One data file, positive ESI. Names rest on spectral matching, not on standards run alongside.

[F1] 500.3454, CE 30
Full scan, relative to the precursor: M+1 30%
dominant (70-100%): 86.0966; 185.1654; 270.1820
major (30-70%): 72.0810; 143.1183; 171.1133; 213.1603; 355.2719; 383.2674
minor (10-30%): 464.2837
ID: C24H46N5O6+; most likely C24H45N5O6 as [M+H]+. No structure assigned. Estimated probability 1.00. Elutes at 361 s.
Fragment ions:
- 72.0810 = C4H10N+
- 86.0966 = C5H12N+
- 143.1183 = C7H15N2O+
- 171.1133 = C8H15N2O2+
- 185.1654 = C10H21N2O+
- 213.1603 = C11H21N2O2+
- 270.1820 = C13H24N3O3+
- 355.2719 = C18H35N4O3+

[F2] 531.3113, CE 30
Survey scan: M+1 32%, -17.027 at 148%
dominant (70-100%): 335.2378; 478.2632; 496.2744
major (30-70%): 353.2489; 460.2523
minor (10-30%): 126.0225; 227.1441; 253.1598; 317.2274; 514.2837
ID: C26H47N2O7S+; most likely C26H43NO7S as [M+NH4]+. No structure assigned. Estimated probability 0.97. Elutes at 361 s.
Fragment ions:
- 126.0225 = C2H8NO3S+
- 227.1441 = C16H19O+
- 253.1598 = C18H21O+
- 460.2523 = C26H38NO4S+ loss of H9NO3
- 478.2632 = C26H40NO5S+ loss of 2 H2O + NH3
- 496.2744 = C26H42NO6S+ loss of H2O + NH3
- 514.2837 = C26H44NO7S+ loss of NH3
Structure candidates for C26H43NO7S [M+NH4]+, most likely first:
- 7-oxo-taurodeoxycholate, CC(CCC(=O)NCCS(=O)(=O)O)C1CCC2C3C(=O)CC4CC(O)CCC4(C)C3CC(O)C12C: 44%
- other: 56%

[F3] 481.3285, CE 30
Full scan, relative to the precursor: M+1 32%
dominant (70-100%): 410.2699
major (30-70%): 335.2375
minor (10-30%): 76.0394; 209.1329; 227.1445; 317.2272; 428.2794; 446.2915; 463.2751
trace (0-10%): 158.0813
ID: C26H45N2O6+; most likely C26H41NO6 as [M+NH4]+. No structure assigned. Estimated probability 0.98. Elutes at 385 s.
Fragment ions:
- 76.0394 = C2H6NO2+
- 158.0813 = C7H12NO3+
- 209.1329 = C16H17+
- 227.1445 = C16H19O+
- 317.2272 = C24H29+
- 335.2375 = C24H31O+
- 410.2699 = C26H36NO3+ loss of H9NO3
- 428.2794 = C26H38NO4+ loss of 2 H2O + NH3
- 446.2915 = C26H40NO5+ loss of H2O + NH3
Structure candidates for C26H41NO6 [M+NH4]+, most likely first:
- 7-oxo-glycodeoxycholate, CC(CCC(=O)NCC(=O)O)C1CCC2C3C(=O)CC4CC(O)CCC4(C)C3CC(O)C12C: 28%
- other: 72%

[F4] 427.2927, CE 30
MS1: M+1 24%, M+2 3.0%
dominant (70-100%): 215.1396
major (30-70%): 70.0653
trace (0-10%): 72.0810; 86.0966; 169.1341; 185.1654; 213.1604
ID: C21H39N4O5+; most likely C21H38N4O5 as [M+H]+. No structure assigned. Estimated probability 1.00. Elutes at 383 s.
Fragment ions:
- 70.0653 = C4H8N+
- 72.0810 = C4H10N+
- 86.0966 = C5H12N+
- 185.1654 = C10H21N2O+
- 215.1396 = C10H19N2O3+
Structure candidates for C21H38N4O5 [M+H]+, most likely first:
- CC(C)CC(NC(=O)C(N)C(C)C)C(=O)N1CCCC1C(=O)NC(C(=O)O)C(C)C: 15%
- CCC(C)C(NC(=O)C(N)C(C)C)C(=O)N1CCCC1C(=O)NC(C(=O)O)C(C)C (in silico): 7%
- other: 78%

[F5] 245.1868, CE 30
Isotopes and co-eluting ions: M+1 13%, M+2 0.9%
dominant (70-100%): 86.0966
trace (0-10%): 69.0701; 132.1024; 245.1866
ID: Composition C12H25N2O3+; not identified further. Estimated probability 1.00. Elutes at 373 s.
Fragment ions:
- 86.0966 = C5H12N+
- 245.1866 = C12H25N2O3+ precursor

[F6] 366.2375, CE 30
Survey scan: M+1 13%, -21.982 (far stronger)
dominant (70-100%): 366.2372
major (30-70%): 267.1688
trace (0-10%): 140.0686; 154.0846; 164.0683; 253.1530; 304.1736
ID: C17H33N3NaO4+; most likely C17H33N3O4 as [M+Na]+. No structure assigned. Estimated probability 0.98. Elutes at 356 s.
Fragment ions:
- 140.0686 = C5H11NNaO2+
- 154.0846 = C6H13NNaO2+
- 164.0683 = C7H11NNaO2+
- 253.1530 = C11H22N2NaO3+
- 267.1688 = C12H24N2NaO3+ loss of C5H9NO
- 366.2372 = C17H33N3NaO4+ precursor

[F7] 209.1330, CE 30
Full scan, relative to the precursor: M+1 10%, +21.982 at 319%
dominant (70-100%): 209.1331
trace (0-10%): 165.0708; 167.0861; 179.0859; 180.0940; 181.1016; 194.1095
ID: Composition C16H17+; not identified further. May be an in-source fragment. Estimated probability 0.99. Elutes at 378 s.
Fragment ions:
- 165.0708 = C13H9+ loss of C3H8
- 167.0861 = C13H11+ loss of C3H6
- 179.0859 = C14H11+ loss of C2H6
- 180.0940 = C14H12+•
- 181.1016 = C14H13+ loss of C2H4
- 194.1095 = C15H14+•
- 209.1331 = C16H17+ precursor

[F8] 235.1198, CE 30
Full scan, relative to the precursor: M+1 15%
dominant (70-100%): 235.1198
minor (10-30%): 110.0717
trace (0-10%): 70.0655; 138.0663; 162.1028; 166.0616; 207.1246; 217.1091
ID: [M+H]+, C11H14N4O2, c1(CC2NC(=O)C3CCCN3C2=O)cnc[nH]1, Cyclo(his-pro) [level 2]. Elutes at 367 s.
Fragment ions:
- 70.0655 = C4H8N+ pyrrolinium (proline/pyrrolidine immonium)
- 110.0717 = C5H8N3+ histidine immonium
- 138.0663 = C6H8N3O+ loss of C5H7NO
- 162.1028 = C9H12N3+ loss of C2H3NO2
- 166.0616 = C7H8N3O2+ loss of C4H7N
- 207.1246 = C10H15N4O+ loss of CO
- 217.1091 = C11H13N4O+ loss of H2O
- 235.1198 = C11H15N4O2+ precursor

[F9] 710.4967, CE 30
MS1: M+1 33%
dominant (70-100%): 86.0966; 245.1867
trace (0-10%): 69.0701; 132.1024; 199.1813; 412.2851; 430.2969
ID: Not annotated. Elutes at 376 s.

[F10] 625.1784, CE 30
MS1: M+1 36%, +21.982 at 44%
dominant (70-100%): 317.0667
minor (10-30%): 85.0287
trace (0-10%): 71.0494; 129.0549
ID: Composition C28H33O16+; not identified further. Estimated probability 1.00. Elutes at 371 s.
Fragment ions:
- 71.0494 = C4H7O+
- 85.0287 = C4H5O2+
- 317.0667 = C16H13O7+

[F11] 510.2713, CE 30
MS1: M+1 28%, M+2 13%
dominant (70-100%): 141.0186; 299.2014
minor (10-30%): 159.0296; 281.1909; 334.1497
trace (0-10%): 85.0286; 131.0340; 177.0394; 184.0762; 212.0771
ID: Ion formula probably C26H40NO9+. Estimated probability 0.74. Elutes at 365 s.
Fragment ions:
- 85.0286 = C4H5O2+
- 141.0186 = C6H5O4+
- 159.0296 = C6H7O5+
- 184.0762 = C12H10NO+
- 212.0771 = C6H14NO7+
- 281.1909 = C20H25O+
- 299.2014 = C20H27O2+
- 334.1497 = C14H24NO8+

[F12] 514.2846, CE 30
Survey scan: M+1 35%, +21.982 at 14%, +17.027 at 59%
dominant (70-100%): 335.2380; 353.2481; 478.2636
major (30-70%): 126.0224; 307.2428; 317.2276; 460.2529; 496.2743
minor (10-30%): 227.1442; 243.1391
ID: Composition C26H44NO7S+; not identified further. Estimated probability 1.00. Elutes at 360 s.
Fragment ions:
- 126.0224 = C2H8NO3S+
- 227.1442 = C16H19O+
- 243.1391 = C16H19O2+
- 307.2428 = C23H31+
- 317.2276 = C24H29+
- 335.2380 = C24H31O+
- 353.2481 = C24H33O2+
- 460.2529 = C26H38NO4S+ loss of 3 H2O
- 478.2636 = C26H40NO5S+ loss of 2 H2O
- 496.2743 = C26H42NO6S+ loss of H2O

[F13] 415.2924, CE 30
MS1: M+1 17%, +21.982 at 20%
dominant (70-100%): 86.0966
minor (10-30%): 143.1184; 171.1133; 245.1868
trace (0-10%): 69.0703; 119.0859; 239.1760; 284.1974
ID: C20H39N4O5+; most likely C20H38N4O5 as [M+H]+. No structure assigned. Estimated probability 0.99. Elutes at 366 s.
Fragment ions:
- 86.0966 = C5H12N+
- 119.0859 = C9H11+
- 143.1184 = C7H15N2O+
- 171.1133 = C8H15N2O2+
- 245.1868 = C12H25N2O3+
- 284.1974 = C14H26N3O3+

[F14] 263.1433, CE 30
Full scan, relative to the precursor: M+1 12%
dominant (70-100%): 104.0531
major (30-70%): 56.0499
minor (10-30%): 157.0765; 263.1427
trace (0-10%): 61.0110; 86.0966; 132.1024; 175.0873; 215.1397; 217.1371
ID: Composition C11H23N2O3S+; not identified further. Estimated probability 1.00. Elutes at 387 s.
Fragment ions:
- 56.0499 = C3H6N+
- 61.0110 = C2H5S+
- 86.0966 = C5H12N+
- 104.0531 = C4H10NS+
- 132.1024 = C6H14NO2+
- 215.1397 = C10H19N2O3+ loss of CH4S
- 217.1371 = C10H21N2OS+ loss of CH2O2
- 263.1427 = C11H23N2O3S+ precursor

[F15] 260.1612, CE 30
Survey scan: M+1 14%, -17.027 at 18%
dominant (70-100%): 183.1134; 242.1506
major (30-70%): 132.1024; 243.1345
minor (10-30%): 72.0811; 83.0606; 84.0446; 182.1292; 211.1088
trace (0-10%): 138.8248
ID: C11H22N3O4+; most likely C11H21N3O4 as [M+H]+. No structure assigned. Estimated probability 0.99. Elutes at 353 s.
Fragment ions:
- 72.0811 = C4H10N+
- 83.0606 = C4H7N2+
- 84.0446 = C4H6NO+
- 132.1024 = C6H14NO2+
- 182.1292 = C9H16N3O+ loss of C2H6O3
- 183.1134 = C9H15N2O2+ loss of C2H7NO2
- 211.1088 = C10H15N2O3+ loss of CH7NO
- 242.1506 = C11H20N3O3+ loss of H2O
- 243.1345 = C11H19N2O4+ loss of NH3
Structure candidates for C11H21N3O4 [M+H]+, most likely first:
- COC(=O)C(NC(=O)C(N)CCC(N)=O)C(C)C (in silico): 12%
- other: 88%

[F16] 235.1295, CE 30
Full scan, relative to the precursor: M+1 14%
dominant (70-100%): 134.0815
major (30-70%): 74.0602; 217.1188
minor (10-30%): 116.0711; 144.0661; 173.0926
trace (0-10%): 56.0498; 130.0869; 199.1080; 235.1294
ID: C9H19N2O5+; most likely C9H18N2O5 as [M+H]+. No structure assigned. Estimated probability 0.99. Elutes at 374 s.
Fragment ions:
- 56.0498 = C3H6N+
- 74.0602 = C3H8NO+
- 116.0711 = C5H10NO2+
- 134.0815 = C5H12NO3+
- 144.0661 = C6H10NO3+ loss of C3H9NO2
- 173.0926 = C7H13N2O3+ loss of C2H6O2
- 217.1188 = C9H17N2O4+ loss of H2O
- 235.1294 = C9H19N2O5+ precursor
Structure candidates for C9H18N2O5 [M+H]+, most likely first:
- COC(=O)C(NC(=O)C(N)C(C)O)C(C)O (in silico): 13%
- other: 87%

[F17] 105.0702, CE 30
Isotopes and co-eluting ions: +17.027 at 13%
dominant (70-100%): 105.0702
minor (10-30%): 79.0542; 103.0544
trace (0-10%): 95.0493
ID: Composition C8H9+; not identified further. Estimated probability 1.00. Elutes at 377 s.
Fragment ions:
- 79.0542 = C6H7+ loss of C2H2
- 105.0702 = C8H9+ precursor

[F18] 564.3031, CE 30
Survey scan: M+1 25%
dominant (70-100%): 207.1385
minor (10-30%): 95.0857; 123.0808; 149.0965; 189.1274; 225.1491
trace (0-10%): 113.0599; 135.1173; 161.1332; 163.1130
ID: C26H46NO12+; most likely C26H42O12 as [M+NH4]+. No structure assigned. Estimated probability 0.99. Elutes at 389 s.
Fragment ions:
- 95.0857 = C7H11+
- 113.0599 = C6H9O2+
- 123.0808 = C8H11O+
- 135.1173 = C10H15+
- 149.0965 = C10H13O+
- 161.1332 = C12H17+
- 163.1130 = C11H15O+
- 189.1274 = C13H17O+
- 207.1385 = C13H19O2+
- 225.1491 = C13H21O3+

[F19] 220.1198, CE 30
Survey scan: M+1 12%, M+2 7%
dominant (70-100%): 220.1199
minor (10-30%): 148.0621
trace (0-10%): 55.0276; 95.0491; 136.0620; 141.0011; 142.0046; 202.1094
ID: Composition C10H14N5O+; not identified further. Estimated probability 1.00. Elutes at 357 s.
Fragment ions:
- 95.0491 = C6H7O+
- 136.0620 = C5H6N5+ loss of C5H8O
- 148.0621 = C6H6N5+ loss of C4H8O
- 202.1094 = C10H12N5+ loss of H2O
- 220.1199 = C10H14N5O+ precursor

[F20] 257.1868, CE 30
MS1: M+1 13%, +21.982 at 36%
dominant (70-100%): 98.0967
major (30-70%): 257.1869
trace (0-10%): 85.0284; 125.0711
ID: Composition C13H25N2O3+; not identified further. Estimated probability 0.92. Elutes at 370 s.
Fragment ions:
- 98.0967 = C6H12N+
- 125.0711 = C6H9N2O+
- 257.1869 = C13H25N2O3+ precursor

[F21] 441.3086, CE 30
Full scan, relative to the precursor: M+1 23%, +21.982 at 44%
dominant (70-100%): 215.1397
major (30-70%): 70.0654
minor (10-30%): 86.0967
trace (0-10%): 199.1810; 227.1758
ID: C22H41N4O5+; most likely C22H40N4O5 as [M+H]+. No structure assigned. Estimated probability 0.99. Elutes at 356 s.
Fragment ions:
- 70.0654 = C4H8N+
- 86.0967 = C5H12N+
- 199.1810 = C11H23N2O+
- 215.1397 = C10H19N2O3+
Structure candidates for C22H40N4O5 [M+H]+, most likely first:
- CCC(C)C(NC(=O)C(N)CC(C)C)C(=O)N1CCCC1C(=O)NC(C(=O)O)C(C)C (in silico): 4%
- CC(C)CC(N)C(=O)NC(CC(C)C)C(=O)N1CCCC1C(=O)NC(C(=O)O)C(C)C (in silico): 3%
- CCC(C)C(N)C(=O)NC(C(=O)N1CCCC1C(=O)NC(C(=O)O)C(C)C)C(C)CC (in silico): 3%
- other: 90%

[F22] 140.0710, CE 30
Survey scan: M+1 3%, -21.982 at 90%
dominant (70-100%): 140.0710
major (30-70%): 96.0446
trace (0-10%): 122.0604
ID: Composition C7H10NO2+; not identified further. Estimated probability 1.00. Elutes at 375 s.
Fragment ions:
- 96.0446 = C5H6NO+ loss of C2H4O
- 140.0710 = C7H10NO2+ precursor

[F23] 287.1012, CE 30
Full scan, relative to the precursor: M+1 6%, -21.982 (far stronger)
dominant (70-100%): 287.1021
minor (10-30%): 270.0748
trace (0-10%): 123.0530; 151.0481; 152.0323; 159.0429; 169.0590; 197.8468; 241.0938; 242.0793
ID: [M+Na]+, C13H16N2O4, NC(=O)CCC(NC(=O)Cc1ccccc1)C(=O)O, Phenylacetylglutamine [level 2]. Elutes at 365 s.
Fragment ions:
- 123.0530 = C4H8N2NaO+
- 151.0481 = C5H8N2NaO2+
- 152.0323 = C5H7NNaO3+
- 169.0590 = C5H10N2NaO3+
- 270.0748 = C13H13NNaO4+ loss of NH3
- 287.1021 = C13H16N2NaO4+ precursor

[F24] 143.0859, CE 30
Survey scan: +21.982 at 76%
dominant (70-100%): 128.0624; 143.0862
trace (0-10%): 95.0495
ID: Composition C11H11+; not identified further. Estimated probability 1.00. Elutes at 378 s.
Fragment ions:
- 128.0624 = C10H8+•
- 143.0862 = C11H11+ precursor

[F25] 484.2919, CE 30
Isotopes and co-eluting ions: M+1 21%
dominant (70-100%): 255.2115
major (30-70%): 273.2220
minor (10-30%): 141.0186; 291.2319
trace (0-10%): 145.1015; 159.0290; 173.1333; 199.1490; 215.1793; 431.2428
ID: Composition C25H42NO8+; not identified further. Class: Steroids and steroid derivatives. Estimated probability 1.00. Elutes at 368 s.
Fragment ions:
- 141.0186 = C6H5O4+
- 145.1015 = C11H13+
- 159.0290 = C6H7O5+
- 173.1333 = C13H17+
- 199.1490 = C15H19+
- 215.1793 = C16H23+
- 255.2115 = C19H27+
- 273.2220 = C19H29O+
- 291.2319 = C19H31O2+
- 431.2428 = C25H35O6+ loss of 2 H2O + NH3

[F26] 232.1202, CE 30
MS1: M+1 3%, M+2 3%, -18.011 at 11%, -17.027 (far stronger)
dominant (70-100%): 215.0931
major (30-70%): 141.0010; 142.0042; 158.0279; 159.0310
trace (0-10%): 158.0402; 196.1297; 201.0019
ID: Not annotated. Elutes at 362 s.

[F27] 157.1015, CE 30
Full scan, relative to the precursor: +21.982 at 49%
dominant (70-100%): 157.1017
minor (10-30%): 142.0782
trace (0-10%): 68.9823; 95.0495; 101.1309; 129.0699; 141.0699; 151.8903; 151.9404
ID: Composition C12H13+; not identified further. Estimated probability 1.00. Elutes at 378 s.
Fragment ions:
- 129.0699 = C10H9+ loss of C2H4
- 142.0782 = C11H10+•
- 157.1017 = C12H13+ precursor

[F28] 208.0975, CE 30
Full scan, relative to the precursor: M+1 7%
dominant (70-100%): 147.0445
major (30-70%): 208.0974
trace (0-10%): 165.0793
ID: Composition C11H14NO3+; not identified further. Estimated probability 0.99. Elutes at 366 s.
Fragment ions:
- 147.0445 = C9H7O2+ loss of C2H7NO
- 208.0974 = C11H14NO3+ precursor

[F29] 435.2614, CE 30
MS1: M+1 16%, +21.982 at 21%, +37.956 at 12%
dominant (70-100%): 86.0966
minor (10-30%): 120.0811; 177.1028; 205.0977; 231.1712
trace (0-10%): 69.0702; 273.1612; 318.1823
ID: C22H35N4O5+; most likely C22H34N4O5 as [M+H]+. No structure assigned. Estimated probability 1.00. Elutes at 374 s.
Fragment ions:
- 86.0966 = C5H12N+
- 120.0811 = C8H10N+
- 177.1028 = C10H13N2O+
- 205.0977 = C11H13N2O2+
- 231.1712 = C11H23N2O3+
- 318.1823 = C17H24N3O3+

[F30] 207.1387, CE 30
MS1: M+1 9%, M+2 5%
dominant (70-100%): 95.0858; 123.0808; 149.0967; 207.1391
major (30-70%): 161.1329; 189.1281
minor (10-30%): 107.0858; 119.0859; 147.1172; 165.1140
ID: Composition C13H19O2+; not identified further. Estimated probability 1.00. Elutes at 388 s.
Fragment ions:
- 95.0858 = C7H11+
- 107.0858 = C8H11+
- 119.0859 = C9H11+ loss of C4H8O2
- 123.0808 = C8H11O+ loss of C5H8O
- 147.1172 = C11H15+ loss of C2H4O2
- 149.0967 = C10H13O+ loss of C3H6O
- 161.1329 = C12H17+ loss of CH2O2
- 189.1281 = C13H17O+ loss of H2O
- 207.1391 = C13H19O2+ precursor

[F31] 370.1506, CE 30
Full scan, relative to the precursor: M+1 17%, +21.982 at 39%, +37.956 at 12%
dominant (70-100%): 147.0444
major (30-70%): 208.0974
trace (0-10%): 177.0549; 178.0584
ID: Composition C17H24NO8+; not identified further. Estimated probability 1.00. Elutes at 365 s.
Fragment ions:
- 147.0444 = C9H7O2+
- 208.0974 = C11H14NO3+

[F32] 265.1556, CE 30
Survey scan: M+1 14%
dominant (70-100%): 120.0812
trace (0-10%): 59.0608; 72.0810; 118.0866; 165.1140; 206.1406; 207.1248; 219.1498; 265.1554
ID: Composition C14H21N2O3+; not identified further. Class: Carboxylic acids and derivatives. Estimated probability 1.00. Elutes at 373 s.
Fragment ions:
- 59.0608 = C2H7N2+
- 120.0812 = C8H10N+
- 265.1554 = C14H21N2O3+ precursor

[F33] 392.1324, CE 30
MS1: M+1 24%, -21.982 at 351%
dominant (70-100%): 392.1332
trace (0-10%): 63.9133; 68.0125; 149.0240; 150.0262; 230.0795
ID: C17H23NNaO8+; most likely C17H23NO8 as [M+Na]+. No structure assigned. This ion alone may not settle the call. Estimated probability 0.91. Elutes at 366 s.
Fragment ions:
- 68.0125 = C3H2NO+
- 149.0240 = C8H5O3+
- 230.0795 = C11H13NNaO3+
- 392.1332 = C17H23NNaO8+ precursor

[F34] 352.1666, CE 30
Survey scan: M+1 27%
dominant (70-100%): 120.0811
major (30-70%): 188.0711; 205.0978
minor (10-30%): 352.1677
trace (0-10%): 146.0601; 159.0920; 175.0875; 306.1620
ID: Level 2: H-phe-trp-oh | C20H21N3O3 | [M+H]+ | NC(Cc1ccccc1)C(=O)NC(Cc1c[nH]c2ccccc12)C(=O)O. Elutes at 359 s.
Fragment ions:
- 120.0811 = C8H10N+ phenylalanine immonium
- 146.0601 = C9H8NO+
- 159.0920 = C10H11N2+ tryptophan immonium
- 175.0875 = C10H11N2O+
- 188.0711 = C11H10NO2+ from *C(Cc1c[nH]c2ccccc12)C(=O)O
- 205.0978 = C11H13N2O2+ from *NC(Cc1c[nH]c2ccccc12)C(=O)O
- 352.1677 = C20H22N3O3+ precursor

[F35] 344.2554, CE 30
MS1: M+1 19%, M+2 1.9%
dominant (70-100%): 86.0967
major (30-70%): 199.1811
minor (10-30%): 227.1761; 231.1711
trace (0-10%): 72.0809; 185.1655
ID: Composition C17H34N3O4+; not identified further. Estimated probability 1.00. Elutes at 357 s.
Fragment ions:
- 86.0967 = C5H12N+
- 199.1811 = C11H23N2O+
- 227.1761 = C12H23N2O2+
- 231.1711 = C11H23N2O3+

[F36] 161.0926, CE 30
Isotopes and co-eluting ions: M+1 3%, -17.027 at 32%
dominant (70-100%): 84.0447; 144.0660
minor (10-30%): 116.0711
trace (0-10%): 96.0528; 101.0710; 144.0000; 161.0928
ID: Composition C6H13N2O3+; not identified further. Estimated probability 1.00. Elutes at 369 s.
Fragment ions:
- 84.0447 = C4H6NO+ loss of C2H7NO2
- 101.0710 = C4H9N2O+ loss of C2H4O2
- 116.0711 = C5H10NO2+ loss of CH3NO
- 144.0660 = C6H10NO3+ loss of NH3
- 161.0928 = C6H13N2O3+ precursor

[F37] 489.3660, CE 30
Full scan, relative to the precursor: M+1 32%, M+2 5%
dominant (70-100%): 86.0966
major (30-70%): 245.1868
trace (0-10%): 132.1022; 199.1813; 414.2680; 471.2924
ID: Composition C24H49N4O6+; not identified further. Estimated probability 0.98. Elutes at 373 s.
Fragment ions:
- 86.0966 = C5H12N+
- 245.1868 = C12H25N2O3+

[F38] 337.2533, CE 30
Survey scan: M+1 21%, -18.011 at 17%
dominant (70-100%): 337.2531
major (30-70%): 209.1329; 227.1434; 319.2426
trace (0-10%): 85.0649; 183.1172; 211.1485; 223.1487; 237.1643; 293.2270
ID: Ion formula probably C24H33O+. May be an in-source fragment. Estimated probability 0.84. Elutes at 376 s.
Fragment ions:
- 85.0649 = C5H9O+
- 183.1172 = C14H15+
- 209.1329 = C16H17+
- 211.1485 = C16H19+
- 223.1487 = C17H19+
- 227.1434 = C16H19O+
- 237.1643 = C18H21+
- 293.2270 = C22H29+ loss of C2H4O
- 319.2426 = C24H31+ loss of H2O
- 337.2531 = C24H33O+ precursor

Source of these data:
Organism or sample type: Homo sapiens
MS platform: Thermo Q Exactive Plus Orbitrap
Run details: time: time point 4; method: HILIC, positive mode; material: jejunum lumen supernatant; factor: Time point 4
Study: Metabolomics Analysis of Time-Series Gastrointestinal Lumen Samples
